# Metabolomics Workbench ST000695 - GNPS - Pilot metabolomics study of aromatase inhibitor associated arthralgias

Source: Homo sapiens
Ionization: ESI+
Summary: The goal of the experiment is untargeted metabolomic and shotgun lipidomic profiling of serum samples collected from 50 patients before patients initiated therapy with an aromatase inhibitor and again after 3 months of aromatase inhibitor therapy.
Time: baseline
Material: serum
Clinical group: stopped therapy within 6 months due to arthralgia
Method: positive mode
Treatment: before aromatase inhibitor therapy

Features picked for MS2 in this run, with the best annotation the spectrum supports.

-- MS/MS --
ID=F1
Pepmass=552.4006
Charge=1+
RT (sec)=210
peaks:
104.1076/44 = C5H14NO+,
166.0642/7 = C5H13NO3P+,
184.0728/159 = C5H15NO4P+,
369.3183/11 = C26H41O+,
517.4392/9,
534.3958/110 = C28H57NO6P+,
552.4000/1000 = C28H59NO7P+ (precursor)
LPC 20:0, C28H58NO7P, [M+H]+; lysophosphatidylcholine by its class-specific fragments.

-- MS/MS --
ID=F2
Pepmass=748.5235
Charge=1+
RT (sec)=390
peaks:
184.0735/973 = C5H15NO4P+,
185.0762/270,
186.0789/77,
359.2586/1000 = C23H35O3+,
361.2724/556 = C23H37O3+,
388.2626/335,
390.2732/594,
482.2650/125 = C25H41NO6P+,
484.2706/65,
607.5068/700,
720.5574/57,
721.5709/95,
730.5156/55 = C43H73NO6P+
The ion is C43H75NO7P+. Class: Glycerophospholipids.

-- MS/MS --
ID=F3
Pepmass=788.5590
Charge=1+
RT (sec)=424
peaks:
124.9998/46 = C2H6O4P+,
184.0727/1000 = C5H15NO4P+,
185.0759/520,
186.0774/229,
786.0676/128
ether phosphatidylcholine; PC O-38:8; C46H78NO7P; [M+H]+.

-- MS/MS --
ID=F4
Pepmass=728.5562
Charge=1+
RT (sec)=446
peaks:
307.2978/30,
337.2730/704 = C21H37O3+,
339.2885/36 = C21H39O3+,
392.2909/333 = C20H43NO4P+,
460.2806/44,
587.5363/216,
728.5543/1000 = C41H79NO7P+ (precursor)
C41H78NO7P, seen as [M+H]+: PE O-36:3.

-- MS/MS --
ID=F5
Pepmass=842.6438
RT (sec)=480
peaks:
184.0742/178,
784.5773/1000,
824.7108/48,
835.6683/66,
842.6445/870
Not annotated.

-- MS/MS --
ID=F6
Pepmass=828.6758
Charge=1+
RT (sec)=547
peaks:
116.9686/5,
184.0732/105 = C5H15NO4P+,
185.0789/6,
195.0356/54,
517.4193/6,
645.4749/12,
769.4641/13,
769.5021/13,
770.5905/10,
770.6146/11,
770.6604/7,
826.0217/10,
828.6794/1000 = C48H95NO7P+ (precursor)
Lipid: PC O-40:2 (C48H94NO7P, [M+H]+).

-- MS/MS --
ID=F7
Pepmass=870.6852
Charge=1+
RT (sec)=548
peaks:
184.0730/101 = C5H15NO4P+,
195.0370/20,
237.0815/7,
812.6092/153,
853.6254/8,
853.6805/6,
867.9042/11,
870.6881/1000 = C50H97NO8P+ (precursor)
PC 42:2, C50H96NO8P, [M+H]+; phosphatidylcholine by its class-specific fragments.

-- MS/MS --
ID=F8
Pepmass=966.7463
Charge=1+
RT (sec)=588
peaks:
203.1768/12,
267.2161/7,
311.2357/17 = C22H31O+,
311.2606/7 = C19H35O3+,
337.2923/8 = C25H37+,
430.3810/18 = C29H50O2+•,
597.4672/8 = C42H61O2+,
621.4849/154 = C41H65O4+,
623.4861/9 = C44H63O2+,
623.5098/27,
645.4675/10,
645.4934/45,
647.4912/42 = C42H65NO4+•,
649.5137/8,
671.4905/15,
671.5105/14,
695.4983/7,
771.6421/18 = C56H83O+,
772.5823/14,
772.6407/78 = C55H82NO+,
821.6780/7 = C57H89O3+,
867.6624/7 = C61H87O3+,
897.6979/11 = C59H93O6+,
908.7427/15,
931.7025/10,
931.8295/8,
949.6311/10,
949.7202/60,
949.7520/11,
966.7480/1000 = C63H100NO6+ (precursor)
Formula only (level 4): ion C63H100NO6+; adduct uncertain.

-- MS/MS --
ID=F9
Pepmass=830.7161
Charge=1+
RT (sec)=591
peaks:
261.2204/8 = C18H29O+,
531.4391/27 = C34H59O4+,
533.4540/179 = C34H61O4+,
535.4695/104,
545.4509/40,
547.4701/27 = C35H63O4+,
548.5298/9,
550.5493/10,
557.4476/9,
559.4691/108,
561.4858/23 = C36H65O4+,
571.4700/63 = C37H63O4+,
573.4878/64 = C37H65O4+,
585.4836/40,
587.4988/31,
599.5013/73 = C39H67O4+,
795.6778/13,
813.6922/78,
830.7208/1000 = C52H96NO6+ (precursor)
The ion is C52H96NO6+. Class: Glycerolipids.

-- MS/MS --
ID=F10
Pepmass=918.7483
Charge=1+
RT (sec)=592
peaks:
203.1794/8 = C15H23+,
269.2262/10 = C20H29+,
285.2213/10 = C20H29O+,
287.2371/11 = C20H31O+,
335.2579/9 = C21H35O3+,
337.2723/36 = C21H37O3+,
571.4684/13,
573.4857/49 = C37H65O4+,
597.4854/204 = C39H65O4+,
599.5012/166 = C39H67O4+,
619.4694/9 = C41H63O4+,
619.5206/13,
621.4854/123 = C41H65O4+,
623.5009/102 = C41H67O4+,
625.5148/13,
647.4981/19,
883.7101/9,
901.7218/137,
915.7897/8,
918.7493/1000 = C59H100NO6+ (precursor)
The ion is C59H100NO6+. Class: Glycerolipids.

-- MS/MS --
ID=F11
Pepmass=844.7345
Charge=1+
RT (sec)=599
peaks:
263.2368/79 = C18H31O+,
545.4543/354 = C35H61O4+,
547.4680/1000,
549.4864/317 = C35H65O4+,
571.4697/185 = C37H63O4+,
573.4837/771,
575.5004/106,
599.4992/795,
601.5153/189,
809.6959/93,
827.7072/604,
842.0201/60,
844.7313/708 = C53H98NO6+ (precursor)
Level 4: C53H98NO6+.

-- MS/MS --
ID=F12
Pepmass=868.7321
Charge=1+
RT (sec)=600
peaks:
201.1644/6 = C15H21+,
261.2209/8 = C18H29O+,
285.2302/17,
287.2376/10 = C20H31O+,
311.2578/14 = C19H35O3+,
313.2735/13 = C19H37O3+,
337.2731/15 = C21H37O3+,
339.2898/10 = C21H39O3+,
521.4542/25 = C33H61O4+,
523.4691/8,
547.4700/143 = C35H63O4+,
549.4868/159 = C35H65O4+,
569.4544/46 = C37H61O4+,
571.4695/100 = C37H63O4+,
573.4848/112,
575.5012/71 = C37H67O4+,
595.4684/83,
597.4845/98,
599.5017/36 = C39H67O4+,
601.5156/103,
603.5292/8,
623.5003/38,
625.5167/11 = C41H69O4+,
833.6958/14,
851.7075/146,
865.9426/10,
868.7324/1000 = C55H98NO6+ (precursor)
Level 4: C55H98NO6+.
